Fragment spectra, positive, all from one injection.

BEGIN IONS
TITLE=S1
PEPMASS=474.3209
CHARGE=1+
189.127 999 C13H17O+
286.179 531 C18H24NO2+
438.300 375 C28H40NO3+ (2 H2O lost)
119.085 341 C9H11+
471.321 141
190.130 121
439.303 111
287.183 104
107.086 94 C8H11+
198.063 93
456.310 67 C28H42NO4+ (H2O lost)
95.086 67 C7H11+
472.325 67
91.054 66 C7H7+
136.112 64 C9H14N+
147.116 58 C11H15+
250.179 58 C15H24NO2+
121.064 51 C8H9O+
93.070 50 C7H9+
96.081 49 C6H10N+
276.195 45 C17H26NO2+
227.143 45 C16H19O+
208.169 41 C13H22NO+
191.141 41 C13H19O+
END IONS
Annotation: Ion formula C28H44NO5+; adduct and structure open. (p = 0.95). RT 613 s.

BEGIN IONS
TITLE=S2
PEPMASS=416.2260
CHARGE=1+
416.224 999 precursor
354.224 793 C23H32NS+ (CH2O3 lost)
91.054 376 C7H7+
398.214 263 C24H32NO2S+ (H2O lost)
355.228 205
414.355 204
230.189 109 C16H24N+
152.053 97 C8H10NS+
85.029 88 C4H5O2+
138.037 80 C7H8NS+
399.216 79
413.341 78
95.086 74 C7H11+
105.069 67 C8H9+
109.101 59 C8H13+
139.044 56
119.085 55 C9H11+
342.189 50 C21H28NOS+ (C3H6O2 lost)
180.083 49 C10H14NS+
131.086 48 C10H11+
133.101 44 C10H13+
81.070 44 C6H9+
145.100 43 C11H13+
107.086 43 C8H11+
380.205 42 C24H30NOS+ (2 H2O lost)
324.177 42 C21H26NS+ (C3H8O3 lost)
END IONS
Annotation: C24H34NO3S+; most likely C24H33NO3S as [M+H]+. No structure assigned. (p = 0.92). RT 701 s.

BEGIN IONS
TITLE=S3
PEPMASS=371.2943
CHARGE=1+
371.295 999 precursor
109.101 302 C8H13+
95.086 206 C7H11+
107.086 164 C8H11+
147.117 159 C11H15+
121.101 154
135.117 153
119.086 150 C9H11+
161.132 147 C12H17+
133.101 135 C10H13+
81.070 129 C6H9+
159.116 128 C12H15+
123.117 125
353.284 122 C25H37O+ (H2O lost)
149.132 119 C11H17+
325.289 116 C24H37+ (CH2O2 lost)
93.070 111 C7H9+
173.132 110 C13H17+
105.070 96 C8H9+
271.242 95 C20H31+
145.101 94 C11H13+
175.148 94 C13H19+
189.163 87 C14H21+
230.190 73
289.217 69 C19H29O2+ (C6H10 lost)
163.148 69 C12H19+
187.148 69 C14H19+
215.179 63 C16H23+
END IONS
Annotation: Ion formula C25H39O2+; adduct and structure open. Class: Prenol lipids. (p = 0.99). RT 712 s.

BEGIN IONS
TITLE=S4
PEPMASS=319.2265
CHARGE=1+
191.179 999 C14H23+
319.225 872 precursor
147.116 265 C11H15+
109.101 258 C8H13+
301.215 233 C20H29O2+ (H2O lost)
95.085 226 C7H11+
119.086 179 C9H11+
230.189 176
135.116 176
107.085 169 C8H11+
105.070 158 C8H9+
121.101 155
192.182 146
163.075 141 C10H11O2+
137.132 136
123.117 119
81.071 103 C6H9+
299.200 100
91.054 99 C7H7+
93.070 98 C7H9+
159.115 85 C12H15+
149.132 84 C11H17+
133.100 79 C10H13+
132.080 77
135.080 74 C9H11O+
106.066 61
130.065 60
302.219 60
END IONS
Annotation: Ion formula C20H31O3+; adduct and structure open. (p = 1.00). RT 680 s.

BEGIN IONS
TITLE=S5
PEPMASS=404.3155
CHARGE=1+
137.132 999
128.070 868 C6H10NO2+
404.316 779 precursor
95.086 708 C7H11+
111.044 606 C6H7O2+
402.315 544
250.143 397 C14H20NO3+
266.174 266 C15H24NO3+
109.101 251 C8H13+
386.305 248 C25H40NO2+ (H2O lost)
81.070 234 C6H9+
121.101 177
268.190 173 C15H26NO3+
123.117 123
74.024 118 C2H4NO2+
250.178 103 C15H24NO2+
138.135 98
135.117 96
149.132 94 C11H17+
105.070 94 C8H9+
107.085 91 C8H11+
93.070 90 C7H9+
133.100 87 C10H13+
200.127 85 C10H18NO3+
99.044 82 C5H7O2+
119.085 80 C9H11+
387.306 79
189.163 76 C14H21+
END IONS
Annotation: Ion formula C25H42NO3+; adduct and structure open. (p = 0.99). RT 609 s.

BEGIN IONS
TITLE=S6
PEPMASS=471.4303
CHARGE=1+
471.430 999 precursor
114.091 361 C6H12NO+
131.118 300 C6H15N2O+
198.063 105
189.127 102 C13H17O+
199.180 82 C11H23N2O+
95.086 63 C7H11+
149.132 62 C11H17+
107.085 58 C8H11+
267.242 52 C16H31N2O+
81.070 52 C6H9+
286.179 51
93.070 51 C7H9+
109.101 51 C8H13+
135.116 49
72.081 41 C4H10N+
119.086 40 C9H11+
438.299 39
121.100 39
182.153 35 C11H20NO+
327.289 31
137.131 29
123.116 28
132.121 28
143.117 22 C7H15N2O+
131.084 22 C10H11+
69.070 21 C5H9+
END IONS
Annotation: C31H55N2O+; most likely C31H54N2O as [M+H]+. No structure assigned. Class: Prenol lipids. (p = 0.90). RT 626 s.
Ranked candidates for C31H54N2O [M+H]+: CC(=O)NCCCCN(CC=C(C)C)CC=C(C)CCC=C(C)CCC=C(C)CCC=C(C)C (in silico) 10%; other 90%

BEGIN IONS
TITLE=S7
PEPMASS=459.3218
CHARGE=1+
344.258 999 C22H34NO2+
459.321 711 precursor
100.112 675 C6H14N+
116.070 207 C5H10NO2+
345.261 199
119.085 177 C9H11+
138.091 174 C8H12NO+
192.137 146 C12H18NO+
95.086 125 C7H11+
362.269 118 C22H36NO3+ (C5H7NO lost)
105.070 115 C8H9+
91.054 114 C7H7+
424.261 106
107.086 96 C8H11+
93.070 93 C7H9+
426.260 92
121.101 87
184.132 84 C10H18NO2+
456.385 84
81.070 79 C6H9+
133.101 77 C10H13+
109.101 76 C8H13+
70.066 75 C4H8N+
425.264 69
401.315 63 C25H41N2O2+ (C2H2O2 lost)
457.341 60
457.380 60
157.101 60 C12H13+
END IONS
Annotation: C27H43N2O4+; most likely C27H42N2O4 as [M+H]+. No structure assigned. (p = 0.96). RT 639 s.

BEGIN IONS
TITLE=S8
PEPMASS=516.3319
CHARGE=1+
286.180 999 C18H24NO2+
438.299 549 C28H40NO3+ (C2H6O3 lost)
119.085 516 C9H11+
230.080 240 C13H12NO3+
95.086 206 C7H11+
287.182 205
137.132 180
439.303 176
107.086 160 C8H11+
514.364 156
229.073 131
456.310 111 C28H42NO4+ (C2H4O2 lost)
486.343 108
91.055 103 C7H7+
227.143 96 C16H19O+
136.112 92 C9H14N+
189.126 91 C13H17O+
270.148 88 C17H20NO2+
147.117 87 C11H15+
276.195 85 C17H26NO2+
121.065 80 C8H9O+
109.101 79 C8H13+
202.086 78 C12H12NO2+
384.216 75 C23H30NO4+
93.070 70 C7H9+
96.082 66 C6H10N+
247.083 64
81.071 62 C6H9+
END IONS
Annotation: Ion formula C30H46NO6+; adduct and structure open. (p = 0.96). RT 668 s.

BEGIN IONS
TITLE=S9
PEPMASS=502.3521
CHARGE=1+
502.352 999 precursor
98.096 402 C6H12N+
150.127 138 C10H16N+
484.342 131 C30H46NO4+ (H2O lost)
210.147 89 C12H20NO2+
270.169 81 C14H24NO4+
499.348 54
269.189 53 C19H25O+
500.352 48
192.137 46 C12H18NO+
424.321 46 C28H42NO2+ (C2H6O3 lost)
137.131 46
95.086 43 C7H11+
252.160 41 C14H22NO3+
485.344 37
112.112 36 C7H14N+
135.116 35
81.070 33 C6H9+
99.099 31
199.148 30 C15H19+
107.086 29 C8H11+
140.106 27 C8H14NO+
105.070 27 C8H9+
157.100 27 C12H13+
133.100 26 C10H13+
END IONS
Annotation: Ion formula C30H48NO5+; adduct and structure open. (p = 0.97). RT 622 s.

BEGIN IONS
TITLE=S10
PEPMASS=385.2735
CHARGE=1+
385.272 999 precursor
95.086 889 C7H11+
203.178 751 C15H23+
109.101 698 C8H13+
367.263 639 C25H35O2+ (H2O lost)
137.132 579
107.086 554 C8H11+
121.101 537
133.100 515 C10H13+
149.059 515 C9H9O2+
119.085 503 C9H11+
81.070 444 C6H9+
147.116 444 C11H15+
123.117 438
93.070 380 C7H9+
105.070 379 C8H9+
135.116 362
243.210 359 C18H27+
116.071 301
167.070 279 C9H11O3+
177.163 268 C13H21+
149.132 249 C11H17+
131.085 247 C10H11+
161.132 212 C12H17+
145.100 206 C11H13+
230.190 203
91.054 200 C7H7+
368.266 199
END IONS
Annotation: Ion formula C25H37O3+; adduct and structure open. Class: Prenol lipids. (p = 0.99). RT 676 s.

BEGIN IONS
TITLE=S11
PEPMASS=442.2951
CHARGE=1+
180.102 999 C10H14NO2+
134.096 917 C9H12N+
107.049 630 C7H7O+
442.295 420 precursor
191.179 336 C14H23+
424.285 331 C27H38NO3+ (H2O lost)
383.258 290 C25H35O3+ (C2H5NO lost)
95.086 190 C7H11+
365.247 176 C25H33O2+ (C2H7NO2 lost)
109.101 176 C8H13+
107.086 153 C8H11+
119.086 149 C9H11+
135.117 148
93.070 146 C7H9+
133.101 146 C10H13+
105.070 132 C8H9+
181.105 122
121.101 122
81.070 113 C6H9+
123.117 100
91.055 93 C7H7+
137.132 93
149.132 92 C11H17+
135.099 86
131.086 81 C10H11+
425.285 80
163.148 74 C12H19+
145.101 73 C11H13+
END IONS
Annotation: Ion formula C27H40NO4+; adduct and structure open. Class: Macrolide lactams. (p = 1.00). RT 673 s.

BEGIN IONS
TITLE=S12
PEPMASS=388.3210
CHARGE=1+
388.321 999 precursor
95.086 370 C7H11+
137.132 332
109.101 198 C8H13+
81.070 153 C6H9+
121.101 105
252.194 101 C15H26NO2+
105.069 86 C8H9+
107.086 85 C8H11+
386.227 83
386.276 79
123.117 74
230.190 71 C16H24N+
119.086 68 C9H11+
149.132 67 C11H17+
93.071 64 C7H9+
264.194 64 C16H26NO2+
133.101 62 C10H13+
96.045 50 C5H6NO+
368.264 49
135.116 47
147.117 46 C11H15+
138.135 45
149.059 44 C9H9O2+
203.179 41 C15H23+
145.101 37 C11H13+
91.055 36 C7H7+
96.089 36
END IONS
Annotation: Ion formula C25H42NO2+; adduct and structure open. Class: Prenol lipids. (p = 0.96). RT 675 s.

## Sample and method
Organism or sample type: Tethya (sponge)
Preparation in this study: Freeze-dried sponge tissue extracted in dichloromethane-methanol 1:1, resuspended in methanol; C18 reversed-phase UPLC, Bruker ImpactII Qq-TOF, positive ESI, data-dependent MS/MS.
Sample: extract: dichloromethane-methanol (1:1); setting: Solomon Islands; method: C18 reversed phase, positive ESI, Bruker ImpactII Qq-TOF; material: frozen sponge tissue
Data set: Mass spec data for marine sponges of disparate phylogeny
Tags: Marine sponge, Natural products
